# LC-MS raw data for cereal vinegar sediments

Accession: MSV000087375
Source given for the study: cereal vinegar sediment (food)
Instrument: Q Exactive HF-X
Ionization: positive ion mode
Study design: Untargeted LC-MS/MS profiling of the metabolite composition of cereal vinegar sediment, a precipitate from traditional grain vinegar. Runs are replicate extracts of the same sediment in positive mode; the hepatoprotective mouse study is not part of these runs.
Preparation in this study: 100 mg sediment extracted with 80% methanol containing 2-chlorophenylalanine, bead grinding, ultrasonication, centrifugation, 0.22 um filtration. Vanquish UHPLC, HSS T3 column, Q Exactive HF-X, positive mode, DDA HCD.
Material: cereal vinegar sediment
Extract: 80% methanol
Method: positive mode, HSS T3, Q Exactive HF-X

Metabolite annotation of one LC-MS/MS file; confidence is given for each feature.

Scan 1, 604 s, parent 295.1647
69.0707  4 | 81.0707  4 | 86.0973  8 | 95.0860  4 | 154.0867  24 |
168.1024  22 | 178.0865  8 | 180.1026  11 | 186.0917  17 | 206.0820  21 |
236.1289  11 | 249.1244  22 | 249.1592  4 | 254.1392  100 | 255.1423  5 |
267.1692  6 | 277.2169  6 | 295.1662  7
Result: Best ion formula, uncertain: C15H23N2O4+. (p = 0.56).
Peak formulas, by exact mass: m/z 81.0707 C6H9+; m/z 86.0973 C5H12N+; m/z 95.0860 C7H11+; m/z 154.0867 C8H12NO2+; m/z 168.1024 C9H14NO2+; m/z 178.0865 C10H12NO2+; m/z 180.1026 C10H14NO2+; m/z 186.0917 C12H12NO+; m/z 206.0820 C11H12NO3+ (C4H11NO lost); m/z 236.1289 C13H18NO3+ (C2H5NO lost); m/z 249.1244 C13H17N2O3+ (C2H6O lost); m/z 254.1392 C13H20NO4+ (C2H3N lost); m/z 295.1662 C15H23N2O4+ (precursor)

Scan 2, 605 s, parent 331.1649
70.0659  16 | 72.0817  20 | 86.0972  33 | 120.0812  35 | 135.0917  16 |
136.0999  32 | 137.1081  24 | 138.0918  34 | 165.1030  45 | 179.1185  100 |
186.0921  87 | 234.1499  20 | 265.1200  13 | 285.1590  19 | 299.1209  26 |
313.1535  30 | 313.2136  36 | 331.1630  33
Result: C18H23N2O4+; most likely C18H22N2O4 as [M+H]+. No structure assigned. (p = 0.83).
Peak formulas, by exact mass: m/z 70.0659 C4H8N+; m/z 72.0817 C4H10N+; m/z 86.0972 C5H12N+; m/z 120.0812 C8H10N+; m/z 135.0917 C8H11N2+; m/z 136.0999 C8H12N2+•; m/z 137.1081 C8H13N2+; m/z 138.0918 C8H12NO+; m/z 165.1030 C9H13N2O+; m/z 179.1185 C10H15N2O+; m/z 186.0921 C12H12NO+; m/z 234.1499 C14H20NO2+ (C4H3NO2 lost); m/z 265.1200 C13H17N2O4+ (C5H6 lost); m/z 331.1630 C18H23N2O4+ (precursor)

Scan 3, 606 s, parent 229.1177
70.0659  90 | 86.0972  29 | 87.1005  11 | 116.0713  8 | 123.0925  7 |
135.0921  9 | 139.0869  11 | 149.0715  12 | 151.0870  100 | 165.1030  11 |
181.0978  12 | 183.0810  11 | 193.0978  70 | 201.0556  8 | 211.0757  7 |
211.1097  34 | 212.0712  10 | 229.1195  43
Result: C10H17N2O4+; most likely C10H16N2O4 as [M+H]+. No structure assigned. (p = 0.95).
Peak formulas, by exact mass: m/z 70.0659 C4H8N+; m/z 86.0972 C5H12N+; m/z 116.0713 C5H10NO2+; m/z 123.0925 C7H11N2+; m/z 135.0921 C8H11N2+ (C2H6O4 lost); m/z 139.0869 C7H11N2O+ (C3H6O3 lost); m/z 149.0715 C8H9N2O+ (C2H8O3 lost); m/z 151.0870 C8H11N2O+ (C2H6O3 lost); m/z 165.1030 C9H13N2O+ (CH2O2 + H2O lost); m/z 181.0978 C9H13N2O2+ (CH4O2 lost); m/z 193.0978 C10H13N2O2+ (2 H2O lost); m/z 211.1097 C10H15N2O3+ (H2O lost); m/z 229.1195 C10H17N2O4+ (precursor)

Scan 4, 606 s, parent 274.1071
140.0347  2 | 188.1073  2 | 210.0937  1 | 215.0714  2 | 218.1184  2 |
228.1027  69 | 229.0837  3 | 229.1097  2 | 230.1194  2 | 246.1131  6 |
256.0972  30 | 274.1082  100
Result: C15H16NO4+; most likely C15H15NO4 as [M+H]+. No structure assigned. (p = 0.86).
Peak formulas, by exact mass: m/z 228.1027 C14H14NO2+ (CH2O2 lost); m/z 246.1131 C14H16NO3+ (CO lost); m/z 256.0972 C15H14NO3+ (H2O lost); m/z 274.1082 C15H16NO4+ (precursor)

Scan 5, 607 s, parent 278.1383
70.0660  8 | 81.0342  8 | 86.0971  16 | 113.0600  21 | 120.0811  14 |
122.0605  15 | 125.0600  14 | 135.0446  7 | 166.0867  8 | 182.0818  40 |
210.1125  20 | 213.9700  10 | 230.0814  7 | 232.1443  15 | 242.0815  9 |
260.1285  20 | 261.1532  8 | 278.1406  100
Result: C15H20NO4+; most likely C15H19NO4 as [M+H]+. No structure assigned. (p = 0.92).
Peak formulas, by exact mass: m/z 70.0660 C4H8N+; m/z 81.0342 C5H5O+; m/z 86.0971 C5H12N+; m/z 113.0600 C6H9O2+; m/z 120.0811 C8H10N+; m/z 122.0605 C7H8NO+; m/z 125.0600 C7H9O2+; m/z 135.0446 C8H7O2+; m/z 166.0867 C9H12NO2+; m/z 182.0818 C9H12NO3+ (C6H8O lost); m/z 210.1125 C11H16NO3+ (C4H4O lost); m/z 230.0814 C13H12NO3+ (C2H8O lost); m/z 260.1285 C15H18NO3+ (H2O lost); m/z 278.1406 C15H20NO4+ (precursor)

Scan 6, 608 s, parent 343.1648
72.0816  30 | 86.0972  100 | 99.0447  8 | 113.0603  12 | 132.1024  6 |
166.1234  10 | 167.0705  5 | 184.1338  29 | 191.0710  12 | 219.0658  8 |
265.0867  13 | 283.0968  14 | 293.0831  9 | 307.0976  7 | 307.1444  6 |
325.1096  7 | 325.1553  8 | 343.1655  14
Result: Ion C19H23N2O4+; neutral C19H22N2O4, RDBE 10; structure open.
Peak formulas, by exact mass: m/z 72.0816 C4H10N+; m/z 86.0972 C5H12N+; m/z 99.0447 C5H7O2+; m/z 113.0603 C6H9O2+; m/z 132.1024 C6H14NO2+; m/z 166.1234 C10H16NO+; m/z 167.0705 C9H11O3+; m/z 184.1338 C10H18NO2+; m/z 191.0710 C11H11O3+; m/z 219.0658 C12H11O4+; m/z 265.0867 C17H13O3+ (C2H10N2O lost); m/z 283.0968 C17H15O4+ (C2H8N2 lost); m/z 307.1444 C19H19N2O2+ (2 H2O lost); m/z 325.1553 C19H21N2O3+ (H2O lost); m/z 343.1655 C19H23N2O4+ (precursor)

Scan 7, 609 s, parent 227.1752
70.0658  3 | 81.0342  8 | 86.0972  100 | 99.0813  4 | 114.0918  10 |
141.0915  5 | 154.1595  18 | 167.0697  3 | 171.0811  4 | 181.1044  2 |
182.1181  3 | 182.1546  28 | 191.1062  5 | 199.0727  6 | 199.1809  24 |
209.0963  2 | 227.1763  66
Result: Composition C12H23N2O2+; not identified further. Class: Carboxylic acids and derivatives. (p = 1.00).
Peak formulas, by exact mass: m/z 81.0342 C5H5O+; m/z 86.0972 C5H12N+; m/z 114.0918 C6H12NO+; m/z 141.0915 C8H13O2+ (C4H10N2 lost); m/z 154.1595 C10H20N+ (C2H3NO2 lost); m/z 182.1546 C11H20NO+ (CH3NO lost); m/z 199.1809 C11H23N2O+ (CO lost); m/z 227.1763 C12H23N2O2+ (precursor)

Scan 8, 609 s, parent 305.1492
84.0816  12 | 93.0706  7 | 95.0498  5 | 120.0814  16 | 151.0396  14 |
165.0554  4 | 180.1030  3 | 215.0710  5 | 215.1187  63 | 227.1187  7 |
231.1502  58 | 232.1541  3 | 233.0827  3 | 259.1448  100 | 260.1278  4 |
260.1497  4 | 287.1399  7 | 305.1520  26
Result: Composition C16H21N2O4+; not identified further. (p = 0.99).
Peak formulas, by exact mass: m/z 84.0816 C5H10N+; m/z 93.0706 C7H9+; m/z 95.0498 C6H7O+; m/z 120.0814 C8H10N+; m/z 151.0396 C8H7O3+; m/z 215.0710 C13H11O3+ (C3H10N2O lost); m/z 215.1187 C13H15N2O+ (C3H6O3 lost); m/z 227.1187 C14H15N2O+ (C2H6O3 lost); m/z 231.1502 C14H19N2O+ (C2H2O3 lost); m/z 259.1448 C15H19N2O2+ (CH2O2 lost); m/z 287.1399 C16H19N2O3+ (H2O lost); m/z 305.1520 C16H21N2O4+ (precursor)

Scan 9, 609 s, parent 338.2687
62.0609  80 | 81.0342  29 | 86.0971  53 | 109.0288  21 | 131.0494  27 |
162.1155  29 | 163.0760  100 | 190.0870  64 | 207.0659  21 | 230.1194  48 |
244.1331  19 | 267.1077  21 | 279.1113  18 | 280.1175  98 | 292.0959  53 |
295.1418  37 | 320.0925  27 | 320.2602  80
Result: Composition C20H36NO3+; not identified further. (p = 1.00).
Peak formulas, by exact mass: m/z 62.0609 C2H8NO+; m/z 81.0342 C5H5O+; m/z 86.0971 C5H12N+; m/z 109.0288 C6H5O2+; m/z 131.0494 C9H7O+; m/z 163.0760 C10H11O2+; m/z 320.2602 C20H34NO2+ (H2O lost)

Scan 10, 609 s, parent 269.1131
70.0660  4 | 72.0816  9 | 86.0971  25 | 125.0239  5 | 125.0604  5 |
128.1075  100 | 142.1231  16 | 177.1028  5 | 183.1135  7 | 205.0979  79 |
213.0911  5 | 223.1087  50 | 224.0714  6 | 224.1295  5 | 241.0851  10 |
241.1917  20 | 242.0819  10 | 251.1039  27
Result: Composition C12H17N2O5+; not identified further. (p = 0.99).
Peak formulas, by exact mass: m/z 70.0660 C4H8N+; m/z 72.0816 C4H10N+; m/z 86.0971 C5H12N+; m/z 125.0239 C6H5O3+; m/z 125.0604 C7H9O2+; m/z 128.1075 C7H14NO+; m/z 177.1028 C10H13N2O+ (C2H4O4 lost); m/z 183.1135 C9H15N2O2+ (C3H2O3 lost); m/z 205.0979 C11H13N2O2+ (CH2O2 + H2O lost); m/z 223.1087 C11H15N2O3+ (CH2O2 lost); m/z 251.1039 C12H15N2O4+ (H2O lost)

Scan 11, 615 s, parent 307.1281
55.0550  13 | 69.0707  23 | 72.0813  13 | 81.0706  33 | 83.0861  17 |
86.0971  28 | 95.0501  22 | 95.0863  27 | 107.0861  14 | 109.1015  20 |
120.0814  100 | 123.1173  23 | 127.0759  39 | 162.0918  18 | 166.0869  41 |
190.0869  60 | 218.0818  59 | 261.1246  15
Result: Best ion formula, uncertain: C15H19N2O5+. This ion alone may not settle the call. (p = 0.71).
Peak formulas, by exact mass: m/z 55.0550 C4H7+; m/z 69.0707 C5H9+; m/z 72.0813 C4H10N+; m/z 81.0706 C6H9+; m/z 83.0861 C6H11+; m/z 86.0971 C5H12N+; m/z 95.0501 C6H7O+; m/z 95.0863 C7H11+; m/z 107.0861 C8H11+; m/z 109.1015 C8H13+; m/z 120.0814 C8H10N+; m/z 123.1173 C9H15+; m/z 127.0759 C7H11O2+; m/z 162.0918 C10H12NO+; m/z 166.0869 C9H12NO2+; m/z 190.0869 C11H12NO2+; m/z 218.0818 C12H12NO3+ (C3H7NO2 lost); m/z 261.1246 C14H17N2O3+ (CH2O2 lost)

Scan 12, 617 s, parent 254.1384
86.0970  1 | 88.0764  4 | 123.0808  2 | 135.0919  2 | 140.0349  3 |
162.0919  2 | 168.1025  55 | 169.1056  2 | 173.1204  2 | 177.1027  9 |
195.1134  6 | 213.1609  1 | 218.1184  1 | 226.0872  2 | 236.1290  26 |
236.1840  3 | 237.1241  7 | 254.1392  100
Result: Composition C13H20NO4+; not identified further. (p = 0.91).
Peak formulas, by exact mass: m/z 88.0764 C4H10NO+; m/z 140.0349 C6H6NO3+; m/z 168.1025 C9H14NO2+ (C4H6O2 lost); m/z 236.1290 C13H18NO3+ (H2O lost); m/z 254.1392 C13H20NO4+ (precursor)

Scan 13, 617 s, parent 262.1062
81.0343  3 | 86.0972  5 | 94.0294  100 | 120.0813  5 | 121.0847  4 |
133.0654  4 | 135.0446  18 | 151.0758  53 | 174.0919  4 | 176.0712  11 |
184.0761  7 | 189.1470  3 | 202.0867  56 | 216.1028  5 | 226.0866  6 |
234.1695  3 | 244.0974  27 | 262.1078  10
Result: Best ion formula, uncertain: C14H16NO4+. Possibly formed in the source. (p = 0.90).
Peak formulas, by exact mass: m/z 94.0294 C5H4NO+; m/z 120.0813 C8H10N+; m/z 135.0446 C8H7O2+; m/z 151.0758 C9H11O2+; m/z 176.0712 C10H10NO2+ (C4H6O2 lost); m/z 184.0761 C12H10NO+ (C2H6O3 lost); m/z 202.0867 C12H12NO2+ (C2H4O2 lost); m/z 216.1028 C13H14NO2+ (CH2O2 lost); m/z 226.0866 C14H12NO2+ (2 H2O lost); m/z 244.0974 C14H14NO3+ (H2O lost); m/z 262.1078 C14H16NO4+ (precursor)

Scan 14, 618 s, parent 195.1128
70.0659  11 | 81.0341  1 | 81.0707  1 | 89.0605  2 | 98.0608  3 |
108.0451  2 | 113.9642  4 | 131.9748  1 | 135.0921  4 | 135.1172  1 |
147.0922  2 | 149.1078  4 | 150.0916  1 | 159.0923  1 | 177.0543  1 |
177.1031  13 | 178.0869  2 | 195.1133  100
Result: Composition C10H15N2O2+; not identified further. (p = 0.99).
Peak formulas, by exact mass: m/z 70.0659 C4H8N+; m/z 81.0341 C5H5O+; m/z 81.0707 C6H9+; m/z 98.0608 C5H8NO+ (C5H7NO lost); m/z 108.0451 C6H6NO+ (C4H9NO lost); m/z 135.0921 C8H11N2+ (C2H4O2 lost); m/z 147.0922 C9H11N2+ (CH4O2 lost); m/z 149.1078 C9H13N2+ (CH2O2 lost); m/z 150.0916 C9H12NO+ (CH3NO lost); m/z 159.0923 C10H11N2+ (2 H2O lost); m/z 177.1031 C10H13N2O+ (H2O lost); m/z 178.0869 C10H12NO2+ (NH3 lost); m/z 195.1133 C10H15N2O2+ (precursor)

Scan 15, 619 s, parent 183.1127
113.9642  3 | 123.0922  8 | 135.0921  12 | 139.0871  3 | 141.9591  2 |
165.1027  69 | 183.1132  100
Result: Composition C9H15N2O2+; not identified further. (p = 0.99).
Peak formulas, by exact mass: m/z 123.0922 C7H11N2+ (C2H4O2 lost); m/z 135.0921 C8H11N2+ (CH4O2 lost); m/z 139.0871 C7H11N2O+ (C2H4O lost); m/z 165.1027 C9H13N2O+ (H2O lost); m/z 183.1132 C9H15N2O2+ (precursor)

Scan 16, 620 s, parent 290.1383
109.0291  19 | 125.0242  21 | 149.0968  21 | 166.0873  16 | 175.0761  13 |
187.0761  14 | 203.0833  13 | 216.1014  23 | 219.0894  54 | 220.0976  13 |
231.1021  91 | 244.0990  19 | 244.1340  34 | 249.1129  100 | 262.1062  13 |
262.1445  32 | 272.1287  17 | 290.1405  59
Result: Composition C16H20NO4+; not identified further. (p = 1.00).
Peak formulas, by exact mass: m/z 109.0291 C6H5O2+; m/z 125.0242 C6H5O3+; m/z 149.0968 C10H13O+; m/z 166.0873 C9H12NO2+; m/z 175.0761 C11H11O2+; m/z 187.0761 C12H11O2+; m/z 219.0894 C12H13NO3+•; m/z 220.0976 C12H14NO3+ (C4H6O lost); m/z 231.1021 C14H15O3+ (C2H5NO lost); m/z 244.1340 C15H18NO2+ (CH2O2 lost); m/z 249.1129 C14H17O4+ (C2H3N lost); m/z 262.1445 C15H20NO3+ (CO lost); m/z 272.1287 C16H18NO3+ (H2O lost); m/z 290.1405 C16H20NO4+ (precursor)

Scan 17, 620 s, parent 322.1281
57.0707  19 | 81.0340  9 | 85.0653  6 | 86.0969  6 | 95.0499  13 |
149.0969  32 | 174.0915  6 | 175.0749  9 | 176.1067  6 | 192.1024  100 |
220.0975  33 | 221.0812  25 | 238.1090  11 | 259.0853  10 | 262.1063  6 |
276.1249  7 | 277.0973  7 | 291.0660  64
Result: C16H20NO6+; most likely C16H19NO6 as [M+H]+. No structure assigned. (p = 0.91).
Peak formulas, by exact mass: m/z 57.0707 C4H9+; m/z 81.0340 C5H5O+; m/z 85.0653 C5H9O+; m/z 86.0969 C5H12N+; m/z 95.0499 C6H7O+; m/z 149.0969 C10H13O+; m/z 174.0915 C11H12NO+; m/z 192.1024 C11H14NO2+; m/z 220.0975 C12H14NO3+; m/z 221.0812 C12H13O4+; m/z 238.1090 C12H16NO4+ (C4H4O2 lost); m/z 276.1249 C15H18NO4+ (CH2O2 lost)

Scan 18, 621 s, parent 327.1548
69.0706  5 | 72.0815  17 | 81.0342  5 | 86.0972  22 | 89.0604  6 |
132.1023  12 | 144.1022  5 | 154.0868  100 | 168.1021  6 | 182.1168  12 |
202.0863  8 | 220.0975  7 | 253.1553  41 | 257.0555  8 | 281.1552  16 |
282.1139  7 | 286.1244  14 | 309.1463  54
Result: Best ion formula, uncertain: C15H23N2O6+. (p = 0.90).
Peak formulas, by exact mass: m/z 69.0706 C5H9+; m/z 72.0815 C4H10N+; m/z 81.0342 C5H5O+; m/z 86.0972 C5H12N+; m/z 89.0604 C4H9O2+; m/z 132.1023 C6H14NO2+; m/z 144.1022 C7H14NO2+; m/z 154.0868 C8H12NO2+; m/z 168.1021 C9H14NO2+; m/z 202.0863 C12H12NO2+; m/z 220.0975 C12H14NO3+; m/z 253.1553 C13H21N2O3+ (C2H2O3 lost); m/z 309.1463 C15H21N2O5+ (H2O lost)

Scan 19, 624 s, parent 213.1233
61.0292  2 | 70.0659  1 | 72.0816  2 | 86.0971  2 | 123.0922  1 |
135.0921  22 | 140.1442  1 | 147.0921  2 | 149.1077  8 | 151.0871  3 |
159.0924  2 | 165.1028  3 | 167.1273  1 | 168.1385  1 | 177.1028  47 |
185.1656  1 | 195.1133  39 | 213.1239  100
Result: C10H17N2O3+; most likely C10H16N2O3 as [M+H]+. No structure assigned. Class: Diazines. (p = 0.99).
Peak formulas, by exact mass: m/z 72.0816 C4H10N+; m/z 135.0921 C8H11N2+ (C2H6O3 lost); m/z 147.0921 C9H11N2+ (CH6O3 lost); m/z 149.1077 C9H13N2+ (CH2O2 + H2O lost); m/z 151.0871 C8H11N2O+ (C2H6O2 lost); m/z 165.1028 C9H13N2O+ (CH4O2 lost); m/z 177.1028 C10H13N2O+ (2 H2O lost); m/z 195.1133 C10H15N2O2+ (H2O lost); m/z 213.1239 C10H17N2O3+ (precursor)
Ranked candidates for C10H16N2O3 [M+H]+: 0.08 Cc1cnc(C)c(CC(O)C(O)CO)n1 (in silico); 0.07 4-(5,6-dimethylpyrazin-2-yl)butane-1,2,3-triol, Cc1ncc(CC(O)C(O)CO)nc1C; 0.04 Cc1cnc(CC(O)C(O)CO)c(C)n1 (in silico); 0.81 something else

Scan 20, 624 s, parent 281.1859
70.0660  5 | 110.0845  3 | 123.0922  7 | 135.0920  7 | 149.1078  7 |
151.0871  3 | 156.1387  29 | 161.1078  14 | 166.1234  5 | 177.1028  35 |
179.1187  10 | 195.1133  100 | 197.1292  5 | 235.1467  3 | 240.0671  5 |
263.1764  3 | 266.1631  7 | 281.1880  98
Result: Composition C15H25N2O3+; not identified further. (p = 0.96).
Peak formulas, by exact mass: m/z 70.0660 C4H8N+; m/z 123.0922 C7H11N2+; m/z 135.0920 C8H11N2+; m/z 149.1078 C9H13N2+; m/z 156.1387 C9H18NO+; m/z 161.1078 C10H13N2+; m/z 166.1234 C10H16NO+; m/z 177.1028 C10H13N2O+; m/z 179.1187 C10H15N2O+; m/z 195.1133 C10H15N2O2+ (C5H10O lost); m/z 197.1292 C10H17N2O2+ (C5H8O lost); m/z 281.1880 C15H25N2O3+ (precursor)

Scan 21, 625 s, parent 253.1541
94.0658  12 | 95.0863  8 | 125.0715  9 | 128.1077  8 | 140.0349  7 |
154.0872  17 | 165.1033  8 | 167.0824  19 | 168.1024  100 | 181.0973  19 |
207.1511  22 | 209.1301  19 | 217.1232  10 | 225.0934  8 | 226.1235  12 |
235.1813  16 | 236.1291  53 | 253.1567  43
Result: Best ion formula, uncertain: C13H21N2O3+. (p = 0.82).
Peak formulas, by exact mass: m/z 94.0658 C6H8N+; m/z 95.0863 C7H11+; m/z 125.0715 C6H9N2O+; m/z 128.1077 C7H14NO+; m/z 140.0349 C6H6NO3+; m/z 154.0872 C8H12NO2+ (C5H9NO lost); m/z 165.1033 C9H13N2O+ (C4H8O2 lost); m/z 167.0824 C8H11N2O2+ (C5H10O lost); m/z 168.1024 C9H14NO2+ (C4H7NO lost); m/z 181.0973 C9H13N2O2+ (C4H8O lost); m/z 207.1511 C12H19N2O+ (CH2O2 lost); m/z 209.1301 C11H17N2O2+ (C2H4O lost); m/z 236.1291 C13H18NO3+ (NH3 lost); m/z 253.1567 C13H21N2O3+ (precursor)

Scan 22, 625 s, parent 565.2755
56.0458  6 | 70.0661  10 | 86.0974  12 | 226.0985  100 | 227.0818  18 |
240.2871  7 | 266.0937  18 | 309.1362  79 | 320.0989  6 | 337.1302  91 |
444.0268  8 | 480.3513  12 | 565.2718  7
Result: No annotation.

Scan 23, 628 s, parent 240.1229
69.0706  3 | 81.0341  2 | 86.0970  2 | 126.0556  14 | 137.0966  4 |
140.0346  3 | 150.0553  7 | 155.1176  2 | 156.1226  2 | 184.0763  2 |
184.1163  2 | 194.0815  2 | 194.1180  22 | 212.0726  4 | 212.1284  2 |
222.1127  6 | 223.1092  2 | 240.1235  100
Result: C12H18NO4+; most likely C12H17NO4 as [M+H]+. No structure assigned. (p = 0.96).
Peak formulas, by exact mass: m/z 69.0706 C5H9+; m/z 81.0341 C5H5O+; m/z 86.0970 C5H12N+; m/z 126.0556 C6H8NO2+; m/z 137.0966 C9H13O+; m/z 140.0346 C6H6NO3+; m/z 150.0553 C8H8NO2+ (C4H10O2 lost); m/z 194.0815 C10H12NO3+ (C2H6O lost); m/z 194.1180 C11H16NO2+ (CH2O2 lost); m/z 212.1284 C11H18NO3+ (CO lost); m/z 222.1127 C12H16NO3+ (H2O lost); m/z 240.1235 C12H18NO4+ (precursor)

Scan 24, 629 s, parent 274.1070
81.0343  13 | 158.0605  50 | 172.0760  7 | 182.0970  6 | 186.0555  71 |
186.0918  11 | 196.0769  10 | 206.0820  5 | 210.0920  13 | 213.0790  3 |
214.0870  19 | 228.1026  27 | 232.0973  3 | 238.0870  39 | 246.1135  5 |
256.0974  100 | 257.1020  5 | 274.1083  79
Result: Composition C15H16NO4+; not identified further. (p = 1.00).
Peak formulas, by exact mass: m/z 81.0343 C5H5O+; m/z 158.0605 C10H8NO+; m/z 172.0760 C11H10NO+; m/z 182.0970 C13H12N+ (C2H4O4 lost); m/z 186.0555 C11H8NO2+ (C4H8O2 lost); m/z 186.0918 C12H12NO+ (C3H4O3 lost); m/z 196.0769 C13H10NO+ (C2H6O3 lost); m/z 206.0820 C11H12NO3+ (C4H4O lost); m/z 210.0920 C14H12NO+ (CH2O2 + H2O lost); m/z 214.0870 C13H12NO2+ (C2H4O2 lost); m/z 228.1026 C14H14NO2+ (CH2O2 lost); m/z 238.0870 C15H12NO2+ (2 H2O lost); m/z 246.1135 C14H16NO3+ (CO lost); m/z 256.0974 C15H14NO3+ (H2O lost); m/z 274.1083 C15H16NO4+ (precursor)

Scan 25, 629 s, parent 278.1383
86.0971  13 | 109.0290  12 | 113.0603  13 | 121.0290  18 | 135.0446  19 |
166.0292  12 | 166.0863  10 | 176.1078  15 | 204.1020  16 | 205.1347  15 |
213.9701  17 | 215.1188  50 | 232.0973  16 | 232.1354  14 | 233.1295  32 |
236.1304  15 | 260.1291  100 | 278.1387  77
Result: Composition C15H20NO4+; not identified further. (p = 0.99).
Peak formulas, by exact mass: m/z 86.0971 C5H12N+; m/z 109.0290 C6H5O2+; m/z 113.0603 C6H9O2+; m/z 121.0290 C7H5O2+; m/z 135.0446 C8H7O2+; m/z 166.0863 C9H12NO2+; m/z 176.1078 C11H14NO+; m/z 204.1020 C12H14NO2+ (C3H6O2 lost); m/z 232.0973 C13H14NO3+ (C2H6O lost); m/z 260.1291 C15H18NO3+ (H2O lost); m/z 278.1387 C15H20NO4+ (precursor)

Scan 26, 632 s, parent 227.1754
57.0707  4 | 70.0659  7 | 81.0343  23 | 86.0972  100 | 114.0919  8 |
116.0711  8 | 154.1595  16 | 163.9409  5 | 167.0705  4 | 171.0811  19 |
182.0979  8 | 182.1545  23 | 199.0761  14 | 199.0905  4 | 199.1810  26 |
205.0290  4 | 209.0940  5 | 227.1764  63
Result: C12H23N2O2+; most likely C12H22N2O2 as [M+H]+. No structure assigned. Class: Carboxylic acids and derivatives. (p = 0.92).
Peak formulas, by exact mass: m/z 70.0659 C4H8N+; m/z 81.0343 C5H5O+; m/z 86.0972 C5H12N+; m/z 114.0919 C6H12NO+; m/z 116.0711 C5H10NO2+; m/z 154.1595 C10H20N+ (C2H3NO2 lost); m/z 182.1545 C11H20NO+ (CH3NO lost); m/z 199.1810 C11H23N2O+ (CO lost); m/z 227.1764 C12H23N2O2+ (precursor)

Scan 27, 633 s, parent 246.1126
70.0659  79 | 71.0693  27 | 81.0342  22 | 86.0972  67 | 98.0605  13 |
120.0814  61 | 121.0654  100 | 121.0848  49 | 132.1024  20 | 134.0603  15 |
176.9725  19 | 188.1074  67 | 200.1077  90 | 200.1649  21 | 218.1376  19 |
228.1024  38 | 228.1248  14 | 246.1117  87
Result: Composition C14H16NO3+; not identified further. (p = 0.99).
Peak formulas, by exact mass: m/z 70.0659 C4H8N+; m/z 81.0342 C5H5O+; m/z 98.0605 C5H8NO+; m/z 120.0814 C8H10N+; m/z 121.0654 C8H9O+; m/z 134.0603 C8H8NO+; m/z 188.1074 C12H14NO+ (C2H2O2 lost); m/z 200.1077 C13H14NO+ (CH2O2 lost); m/z 228.1024 C14H14NO2+ (H2O lost); m/z 246.1117 C14H16NO3+ (precursor)

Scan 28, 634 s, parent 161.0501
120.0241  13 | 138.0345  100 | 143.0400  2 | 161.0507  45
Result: No confident match or formula.

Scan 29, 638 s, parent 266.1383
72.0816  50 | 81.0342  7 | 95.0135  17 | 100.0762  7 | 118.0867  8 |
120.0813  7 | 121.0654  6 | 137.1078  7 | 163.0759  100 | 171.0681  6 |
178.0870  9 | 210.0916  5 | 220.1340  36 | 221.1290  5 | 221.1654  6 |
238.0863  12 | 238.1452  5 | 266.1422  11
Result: Composition C14H20NO4+; not identified further. (p = 0.99).
Peak formulas, by exact mass: m/z 72.0816 C4H10N+; m/z 81.0342 C5H5O+; m/z 95.0135 C5H3O2+; m/z 100.0762 C5H10NO+; m/z 118.0867 C5H12NO2+; m/z 120.0813 C8H10N+; m/z 121.0654 C8H9O+; m/z 163.0759 C10H11O2+; m/z 178.0870 C10H12NO2+ (C4H8O2 lost); m/z 220.1340 C13H18NO2+ (CH2O2 lost); m/z 238.1452 C13H20NO3+ (CO lost); m/z 266.1422 C14H20NO4+ (precursor)
